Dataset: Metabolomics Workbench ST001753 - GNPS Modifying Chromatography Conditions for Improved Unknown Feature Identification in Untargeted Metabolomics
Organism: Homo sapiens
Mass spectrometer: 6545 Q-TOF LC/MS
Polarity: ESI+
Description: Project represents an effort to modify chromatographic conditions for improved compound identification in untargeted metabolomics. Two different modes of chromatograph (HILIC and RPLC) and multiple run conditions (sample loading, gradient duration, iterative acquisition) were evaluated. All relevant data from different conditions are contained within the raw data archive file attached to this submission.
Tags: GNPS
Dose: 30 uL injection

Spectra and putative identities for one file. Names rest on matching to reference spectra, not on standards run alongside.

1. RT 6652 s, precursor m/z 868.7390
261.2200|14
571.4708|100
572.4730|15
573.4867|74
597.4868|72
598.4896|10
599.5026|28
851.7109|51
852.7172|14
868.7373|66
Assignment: triacylglycerol; TG 52:6; C55H94O6; [M+NH4]+.
Peaks:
- 868.7373 = C55H98NO6+ (precursor)
- 851.7109 = C55H95O6+ (NH3 lost)
- 599.5026 = C39H67O4+
- 597.4868 = C39H65O4+
- 573.4867 = C37H65O4+
- 571.4708 = C37H63O4+
- 261.2200 = C18H29O+

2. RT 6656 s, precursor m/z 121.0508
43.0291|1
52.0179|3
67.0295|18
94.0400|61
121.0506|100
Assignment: C5H4N4, seen as [M+H]+. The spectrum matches Purine, c1ncc2nc[nH]c2n1 (MSI level 2).
Peaks:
- 121.0506 = C5H5N4+ (precursor)
- 94.0400 = C4H4N3+ (HCN lost)
- 67.0295 = C3H3N2+ (C2H2N2 lost)
- 52.0179 = C3H2N+ (C2H3N3 lost)

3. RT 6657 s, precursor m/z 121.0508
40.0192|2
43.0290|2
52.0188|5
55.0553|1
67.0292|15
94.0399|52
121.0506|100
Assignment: [M+H]+, C5H4N4, c1ncnc2[nH]cnc12, Purine [level 2].
Peaks:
- 121.0506 = C5H5N4+ (precursor)
- 94.0399 = C4H4N3+ (HCN lost)
- 67.0292 = C3H3N2+ (C2H2N2 lost)
- 52.0188 = C3H2N+ (C2H3N3 lost)

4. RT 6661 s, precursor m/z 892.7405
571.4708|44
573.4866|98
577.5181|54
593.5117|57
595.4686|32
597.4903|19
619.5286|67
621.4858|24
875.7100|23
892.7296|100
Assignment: triacylglycerol; TG 54:8; C57H94O6; [M+NH4]+. Sum composition; the individual chains are not resolved.
Peaks:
- 892.7296 = C57H98NO6+ (precursor)
- 875.7100 = C57H95O6+ (NH3 lost)
- 621.4858 = C41H65O4+
- 619.5286 = C39H71O5+
- 595.4686 = C39H63O4+
- 593.5117 = C37H69O5+
- 577.5181 = C37H69O4+
- 573.4866 = C37H65O4+
- 571.4708 = C37H63O4+

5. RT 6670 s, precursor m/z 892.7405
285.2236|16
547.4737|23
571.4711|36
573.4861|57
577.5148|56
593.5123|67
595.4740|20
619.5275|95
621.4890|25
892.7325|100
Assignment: Ion formula C57H98NO6+; adduct and structure open.
Peaks:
- 892.7325 = C57H98NO6+ (precursor)
- 621.4890 = C41H65O4+
- 619.5275 = C39H71O5+
- 595.4740 = C39H63O4+
- 593.5123 = C37H69O5+
- 573.4861 = C37H65O4+
- 571.4711 = C37H63O4+

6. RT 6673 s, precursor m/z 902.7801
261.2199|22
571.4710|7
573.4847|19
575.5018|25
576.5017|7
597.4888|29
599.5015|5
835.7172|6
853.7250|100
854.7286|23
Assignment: Not annotated.

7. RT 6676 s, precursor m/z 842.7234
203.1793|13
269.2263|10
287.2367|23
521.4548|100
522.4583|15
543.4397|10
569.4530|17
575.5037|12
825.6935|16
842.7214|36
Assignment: triacylglycerol; TG 50:5; C53H92O6; [M+NH4]+. Sum composition; the individual chains are not resolved.
Peaks:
- 842.7214 = C53H96NO6+ (precursor)
- 825.6935 = C53H93O6+ (NH3 lost)
- 575.5037 = C37H67O4+
- 569.4530 = C37H61O4+
- 543.4397 = C35H59O4+
- 521.4548 = C33H61O4+
- 287.2367 = C20H31O+
- 269.2263 = C20H29+
- 203.1793 = C15H23+

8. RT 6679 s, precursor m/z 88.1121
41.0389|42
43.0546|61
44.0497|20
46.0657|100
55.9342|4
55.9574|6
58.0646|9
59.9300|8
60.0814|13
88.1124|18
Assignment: Tentative composition C5H14N+. Likely class: Organonitrogen compounds.
Peaks:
- 88.1124 = C5H14N+ (precursor)
- 60.0814 = C3H10N+ (C2H4 lost)
- 58.0646 = C3H8N+ (C2H6 lost)
- 46.0657 = C2H8N+ (C3H6 lost)
- 44.0497 = C2H6N+ (C3H8 lost)
- 43.0546 = C3H7+ (C2H7N lost)
- 41.0389 = C3H5+ (C2H9N lost)

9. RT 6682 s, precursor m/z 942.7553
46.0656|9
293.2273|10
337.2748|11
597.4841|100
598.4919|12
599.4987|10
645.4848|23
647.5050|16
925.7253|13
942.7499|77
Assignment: Lipid: TG 58:11 (C61H96O6, [M+NH4]+).
Peaks:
- 942.7499 = C61H100NO6+ (precursor)
- 925.7253 = C61H97O6+ (NH3 lost)
- 647.5050 = C43H67O4+
- 645.4848 = C43H65O4+
- 598.4919 = C39H66O4+•
- 597.4841 = C39H65O4+
- 337.2748 = C21H37O3+
- 293.2273 = C22H29+
- 46.0656 = C2H8N+

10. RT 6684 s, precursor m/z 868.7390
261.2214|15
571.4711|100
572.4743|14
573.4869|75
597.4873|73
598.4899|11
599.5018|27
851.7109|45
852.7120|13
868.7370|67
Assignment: [M+NH4]+ of TG 52:6, C55H94O6 (rule-based lipid annotation).
Peaks:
- 868.7370 = C55H98NO6+ (precursor)
- 851.7109 = C55H95O6+ (NH3 lost)
- 599.5018 = C39H67O4+
- 597.4873 = C39H65O4+
- 573.4869 = C37H65O4+
- 571.4711 = C37H63O4+
- 261.2214 = C18H29O+

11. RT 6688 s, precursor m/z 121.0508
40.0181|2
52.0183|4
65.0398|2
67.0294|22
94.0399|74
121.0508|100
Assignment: Putatively Purine (C5H4N4, [M+H]+): c1ncc2nc[nH]c2n1.
Peaks:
- 121.0508 = C5H5N4+ (precursor)
- 94.0399 = C4H4N3+ (HCN lost)
- 67.0294 = C3H3N2+ (C2H2N2 lost)
- 52.0183 = C3H2N+ (C2H3N3 lost)
- 40.0181 = C2H2N+ (C3H3N3 lost)

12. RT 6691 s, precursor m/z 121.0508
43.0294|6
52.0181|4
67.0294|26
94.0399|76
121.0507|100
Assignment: C5H4N4, seen as [M+H]+. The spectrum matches Purine, c1ncc2nc[nH]c2n1 (MSI level 2). No standard was run, so an isomer is possible.
Peaks:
- 121.0507 = C5H5N4+ (precursor)
- 94.0399 = C4H4N3+ (HCN lost)
- 67.0294 = C3H3N2+ (C2H2N2 lost)
- 52.0181 = C3H2N+ (C2H3N3 lost)

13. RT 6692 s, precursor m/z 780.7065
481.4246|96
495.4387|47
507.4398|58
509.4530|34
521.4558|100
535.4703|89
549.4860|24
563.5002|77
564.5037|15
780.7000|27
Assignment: Lipid: TG 45:1 (C48H90O6, [M+NH4]+).
Peaks:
- 780.7000 = C48H94NO6+ (precursor)
- 563.5002 = C36H67O4+
- 549.4860 = C35H65O4+
- 535.4703 = C34H63O4+
- 521.4558 = C33H61O4+
- 507.4398 = C32H59O4+
- 495.4387 = C31H59O4+
- 481.4246 = C30H57O4+

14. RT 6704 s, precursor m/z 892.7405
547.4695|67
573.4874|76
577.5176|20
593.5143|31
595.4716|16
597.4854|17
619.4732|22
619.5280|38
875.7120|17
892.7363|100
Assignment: [M+NH4]+ of TG 54:8, C57H94O6 (rule-based lipid annotation).
Peaks:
- 892.7363 = C57H98NO6+ (precursor)
- 875.7120 = C57H95O6+ (NH3 lost)
- 619.5280 = C39H71O5+
- 619.4732 = C41H63O4+
- 597.4854 = C39H65O4+
- 595.4716 = C39H63O4+
- 593.5143 = C37H69O5+
- 577.5176 = C37H69O4+
- 573.4874 = C37H65O4+
- 547.4695 = C35H63O4+

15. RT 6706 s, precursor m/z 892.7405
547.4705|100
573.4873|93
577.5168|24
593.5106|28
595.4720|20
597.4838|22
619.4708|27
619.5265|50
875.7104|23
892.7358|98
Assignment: Lipid: TG 54:8 (C57H94O6, [M+NH4]+).
Peaks:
- 892.7358 = C57H98NO6+ (precursor)
- 875.7104 = C57H95O6+ (NH3 lost)
- 619.5265 = C39H71O5+
- 619.4708 = C41H63O4+
- 595.4720 = C39H63O4+
- 593.5106 = C37H69O5+
- 577.5168 = C37H69O4+
- 573.4873 = C37H65O4+
- 547.4705 = C35H63O4+

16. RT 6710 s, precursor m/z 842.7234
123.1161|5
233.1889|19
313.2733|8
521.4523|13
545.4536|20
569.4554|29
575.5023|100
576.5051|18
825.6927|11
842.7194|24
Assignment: [M+NH4]+ of TG 50:5, C53H92O6 (rule-based lipid annotation).
Peaks:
- 842.7194 = C53H96NO6+ (precursor)
- 825.6927 = C53H93O6+ (NH3 lost)
- 575.5023 = C37H67O4+
- 569.4554 = C37H61O4+
- 545.4536 = C35H61O4+
- 313.2733 = C19H37O3+
- 233.1889 = C16H25O+
- 123.1161 = C9H15+

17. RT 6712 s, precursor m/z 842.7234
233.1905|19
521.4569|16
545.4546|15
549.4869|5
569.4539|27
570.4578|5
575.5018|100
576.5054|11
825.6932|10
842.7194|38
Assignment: triacylglycerol; TG 50:5; C53H92O6; [M+NH4]+. Only the total of carbons and double bonds is known.
Peaks:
- 842.7194 = C53H96NO6+ (precursor)
- 825.6932 = C53H93O6+ (NH3 lost)
- 575.5018 = C37H67O4+
- 569.4539 = C37H61O4+
- 549.4869 = C35H65O4+
- 545.4546 = C35H61O4+
- 521.4569 = C33H61O4+
- 233.1905 = C16H25O+

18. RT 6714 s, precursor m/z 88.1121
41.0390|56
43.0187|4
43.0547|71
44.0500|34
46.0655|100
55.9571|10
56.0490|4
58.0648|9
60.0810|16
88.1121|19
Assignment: Tentative composition C5H14N+.
Peaks:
- 88.1121 = C5H14N+ (precursor)
- 60.0810 = C3H10N+ (C2H4 lost)
- 58.0648 = C3H8N+ (C2H6 lost)
- 46.0655 = C2H8N+ (C3H6 lost)
- 44.0500 = C2H6N+ (C3H8 lost)
- 43.0547 = C3H7+ (C2H7N lost)
- 41.0390 = C3H5+ (C2H9N lost)

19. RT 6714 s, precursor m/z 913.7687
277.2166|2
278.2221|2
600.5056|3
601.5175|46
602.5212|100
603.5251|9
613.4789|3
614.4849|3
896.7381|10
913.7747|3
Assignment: Not annotated.

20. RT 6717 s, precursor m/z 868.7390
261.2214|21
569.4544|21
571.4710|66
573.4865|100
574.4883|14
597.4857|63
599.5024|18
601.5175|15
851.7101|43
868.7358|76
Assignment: triacylglycerol; TG 52:6; C55H94O6; [M+NH4]+.
Peaks:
- 868.7358 = C55H98NO6+ (precursor)
- 851.7101 = C55H95O6+ (NH3 lost)
- 601.5175 = C39H69O4+
- 599.5024 = C39H67O4+
- 597.4857 = C39H65O4+
- 573.4865 = C37H65O4+
- 571.4710 = C37H63O4+
- 569.4544 = C37H61O4+
- 261.2214 = C18H29O+

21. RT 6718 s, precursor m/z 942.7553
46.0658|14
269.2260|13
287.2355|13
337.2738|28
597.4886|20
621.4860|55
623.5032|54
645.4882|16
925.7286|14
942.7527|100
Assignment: Ion formula C61H100NO6+; adduct and structure open.
Peaks:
- 942.7527 = C61H100NO6+ (precursor)
- 925.7286 = C61H97O6+ (NH3 lost)
- 645.4882 = C43H65O4+
- 623.5032 = C41H67O4+
- 621.4860 = C41H65O4+
- 597.4886 = C39H65O4+
- 337.2738 = C21H37O3+
- 287.2355 = C20H31O+
- 269.2260 = C20H29+

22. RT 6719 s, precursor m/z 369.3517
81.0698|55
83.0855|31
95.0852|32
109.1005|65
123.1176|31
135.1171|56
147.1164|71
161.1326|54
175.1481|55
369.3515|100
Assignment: Ion formula C27H45+; adduct and structure open.
Peaks:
- 369.3515 = C27H45+ (precursor)
- 175.1481 = C13H19+ (C14H26 lost)
- 161.1326 = C12H17+
- 147.1164 = C11H15+
- 135.1171 = C10H15+
- 123.1176 = C9H15+
- 109.1005 = C8H13+
- 95.0852 = C7H11+
- 83.0855 = C6H11+
- 81.0698 = C6H9+

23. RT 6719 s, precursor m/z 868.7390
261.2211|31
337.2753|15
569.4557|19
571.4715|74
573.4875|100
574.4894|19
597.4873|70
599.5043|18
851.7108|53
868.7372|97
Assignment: triacylglycerol; TG 52:6; C55H94O6; [M+NH4]+. Only the total of carbons and double bonds is known.
Peaks:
- 868.7372 = C55H98NO6+ (precursor)
- 851.7108 = C55H95O6+ (NH3 lost)
- 599.5043 = C39H67O4+
- 597.4873 = C39H65O4+
- 573.4875 = C37H65O4+
- 571.4715 = C37H63O4+
- 569.4557 = C37H61O4+
- 337.2753 = C24H35N+•
- 261.2211 = C18H29O+

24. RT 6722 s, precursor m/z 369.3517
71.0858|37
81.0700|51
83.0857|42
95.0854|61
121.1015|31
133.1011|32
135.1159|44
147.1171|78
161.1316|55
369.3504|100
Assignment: Ion formula C27H45+; adduct and structure open.
Peaks:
- 369.3504 = C27H45+ (precursor)
- 161.1316 = C12H17+
- 147.1171 = C11H15+
- 135.1159 = C10H15+
- 133.1011 = C10H13+
- 121.1015 = C9H13+
- 95.0854 = C7H11+
- 83.0857 = C6H11+
- 81.0700 = C6H9+
- 71.0858 = C5H11+

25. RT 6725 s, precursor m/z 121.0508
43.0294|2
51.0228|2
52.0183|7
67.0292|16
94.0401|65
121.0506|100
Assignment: Purine, C5H4N4, [M+H]+, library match (level 2). SMILES c1ncc2nc[nH]c2n1.
Peaks:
- 121.0506 = C5H5N4+ (precursor)
- 94.0401 = C4H4N3+ (HCN lost)
- 67.0292 = C3H3N2+ (C2H2N2 lost)
- 52.0183 = C3H2N+ (C2H3N3 lost)

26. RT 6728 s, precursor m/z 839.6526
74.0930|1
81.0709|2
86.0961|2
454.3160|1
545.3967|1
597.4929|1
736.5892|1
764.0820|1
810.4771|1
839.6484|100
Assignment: Unknown.

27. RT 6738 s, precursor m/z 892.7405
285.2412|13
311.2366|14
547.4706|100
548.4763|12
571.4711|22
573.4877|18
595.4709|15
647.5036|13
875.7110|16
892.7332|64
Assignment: Lipid: TG 54:8 (C57H94O6, [M+NH4]+).
Peaks:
- 892.7332 = C57H98NO6+ (precursor)
- 875.7110 = C57H95O6+ (NH3 lost)
- 647.5036 = C43H67O4+
- 595.4709 = C39H63O4+
- 573.4877 = C37H65O4+
- 571.4711 = C37H63O4+
- 547.4706 = C35H63O4+
- 311.2366 = C22H31O+
- 285.2412 = C17H33O3+

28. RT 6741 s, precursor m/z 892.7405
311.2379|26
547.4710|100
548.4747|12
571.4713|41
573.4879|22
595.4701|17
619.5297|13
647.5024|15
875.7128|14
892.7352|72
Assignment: triacylglycerol; TG 54:8; C57H94O6; [M+NH4]+.
Peaks:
- 892.7352 = C57H98NO6+ (precursor)
- 875.7128 = C57H95O6+ (NH3 lost)
- 647.5024 = C43H67O4+
- 619.5297 = C39H71O5+
- 595.4701 = C39H63O4+
- 573.4879 = C37H65O4+
- 571.4713 = C37H63O4+
- 547.4710 = C35H63O4+
- 311.2379 = C22H31O+

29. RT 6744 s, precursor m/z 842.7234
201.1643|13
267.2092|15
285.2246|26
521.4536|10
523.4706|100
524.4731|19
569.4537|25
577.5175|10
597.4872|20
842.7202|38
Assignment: [M+NH4]+ of TG 50:5, C53H92O6 (rule-based lipid annotation).
Peaks:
- 842.7202 = C53H96NO6+ (precursor)
- 597.4872 = C39H65O4+
- 577.5175 = C37H69O4+
- 569.4537 = C37H61O4+
- 523.4706 = C33H63O4+
- 521.4536 = C33H61O4+
- 267.2092 = C20H27+
- 201.1643 = C15H21+

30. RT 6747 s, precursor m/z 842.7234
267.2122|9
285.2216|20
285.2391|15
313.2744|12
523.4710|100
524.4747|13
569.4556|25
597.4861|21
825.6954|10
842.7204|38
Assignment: [M+NH4]+ of TG 50:5, C53H92O6 (rule-based lipid annotation). Sum composition; the individual chains are not resolved.
Peaks:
- 842.7204 = C53H96NO6+ (precursor)
- 825.6954 = C53H93O6+ (NH3 lost)
- 597.4861 = C39H65O4+
- 569.4556 = C37H61O4+
- 523.4710 = C33H63O4+
- 313.2744 = C19H37O3+
- 285.2216 = C20H29O+

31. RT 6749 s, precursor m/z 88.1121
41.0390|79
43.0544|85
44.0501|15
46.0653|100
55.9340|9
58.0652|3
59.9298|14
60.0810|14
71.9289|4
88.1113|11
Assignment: Tentative composition C5H14N+.
Peaks:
- 88.1113 = C5H14N+ (precursor)
- 60.0810 = C3H10N+ (C2H4 lost)
- 46.0653 = C2H8N+ (C3H6 lost)
- 44.0501 = C2H6N+ (C3H8 lost)
- 43.0544 = C3H7+ (C2H7N lost)
- 41.0390 = C3H5+ (C2H9N lost)

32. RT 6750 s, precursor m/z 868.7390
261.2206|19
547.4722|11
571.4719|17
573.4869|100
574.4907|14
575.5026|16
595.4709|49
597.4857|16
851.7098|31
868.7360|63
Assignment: triacylglycerol; TG 52:6; C55H94O6; [M+NH4]+. Only the total of carbons and double bonds is known.
Peaks:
- 868.7360 = C55H98NO6+ (precursor)
- 851.7098 = C55H95O6+ (NH3 lost)
- 597.4857 = C39H65O4+
- 595.4709 = C39H63O4+
- 575.5026 = C37H67O4+
- 573.4869 = C37H65O4+
- 571.4719 = C37H63O4+
- 547.4722 = C35H63O4+
- 261.2206 = C18H29O+

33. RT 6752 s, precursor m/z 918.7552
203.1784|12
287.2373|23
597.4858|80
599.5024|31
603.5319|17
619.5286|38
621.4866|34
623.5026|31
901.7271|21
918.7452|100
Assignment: Lipid: TG 56:9 (C59H96O6, [M+NH4]+).
Peaks:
- 918.7452 = C59H100NO6+ (precursor)
- 901.7271 = C59H97O6+ (NH3 lost)
- 623.5026 = C41H67O4+
- 621.4866 = C41H65O4+
- 619.5286 = C39H71O5+
- 603.5319 = C39H71O4+
- 599.5024 = C39H67O4+
- 597.4858 = C39H65O4+
- 287.2373 = C20H31O+
- 203.1784 = C15H23+

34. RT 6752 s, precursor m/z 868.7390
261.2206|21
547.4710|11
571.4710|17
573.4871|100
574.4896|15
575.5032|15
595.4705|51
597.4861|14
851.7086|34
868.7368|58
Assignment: triacylglycerol; TG 52:6; C55H94O6; [M+NH4]+. Sum composition; the individual chains are not resolved.
Peaks:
- 868.7368 = C55H98NO6+ (precursor)
- 851.7086 = C55H95O6+ (NH3 lost)
- 597.4861 = C39H65O4+
- 595.4705 = C39H63O4+
- 575.5032 = C37H67O4+
- 573.4871 = C37H65O4+
- 571.4710 = C37H63O4+
- 547.4710 = C35H63O4+
- 261.2206 = C18H29O+

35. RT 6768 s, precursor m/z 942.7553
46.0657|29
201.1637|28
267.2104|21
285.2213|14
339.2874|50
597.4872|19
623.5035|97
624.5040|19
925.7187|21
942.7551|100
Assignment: Ion formula C61H100NO6+; adduct and structure open.
Peaks:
- 942.7551 = C61H100NO6+ (precursor)
- 623.5035 = C41H67O4+
- 597.4872 = C39H65O4+
- 339.2874 = C21H39O3+
- 285.2213 = C20H29O+
- 267.2104 = C20H27+
- 201.1637 = C15H21+

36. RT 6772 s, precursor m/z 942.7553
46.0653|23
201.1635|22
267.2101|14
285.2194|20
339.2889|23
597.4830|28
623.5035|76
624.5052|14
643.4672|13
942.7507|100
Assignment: Ion formula C61H100NO6+; adduct and structure open.
Peaks:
- 942.7507 = C61H100NO6+ (precursor)
- 623.5035 = C41H67O4+
- 339.2889 = C21H39O3+
- 267.2101 = C20H27+
- 201.1635 = C15H21+

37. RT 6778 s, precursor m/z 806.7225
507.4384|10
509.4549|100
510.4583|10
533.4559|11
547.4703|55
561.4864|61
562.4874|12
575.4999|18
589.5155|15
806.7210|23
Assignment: Level 3: TG 47:2 | C50H92O6 | [M+NH4]+.
Peaks:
- 806.7210 = C50H96NO6+ (precursor)
- 589.5155 = C38H69O4+
- 575.4999 = C37H67O4+
- 561.4864 = C36H65O4+
- 547.4703 = C35H63O4+
- 533.4559 = C34H61O4+
- 509.4549 = C32H61O4+
- 507.4384 = C32H59O4+

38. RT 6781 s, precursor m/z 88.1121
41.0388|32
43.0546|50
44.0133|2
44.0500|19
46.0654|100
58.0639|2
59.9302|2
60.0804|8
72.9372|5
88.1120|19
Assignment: Tentative composition C5H14N+.
Peaks:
- 88.1120 = C5H14N+ (precursor)
- 60.0804 = C3H10N+ (C2H4 lost)
- 46.0654 = C2H8N+ (C3H6 lost)
- 44.0500 = C2H6N+ (C3H8 lost)
- 43.0546 = C3H7+ (C2H7N lost)
- 41.0388 = C3H5+ (C2H9N lost)
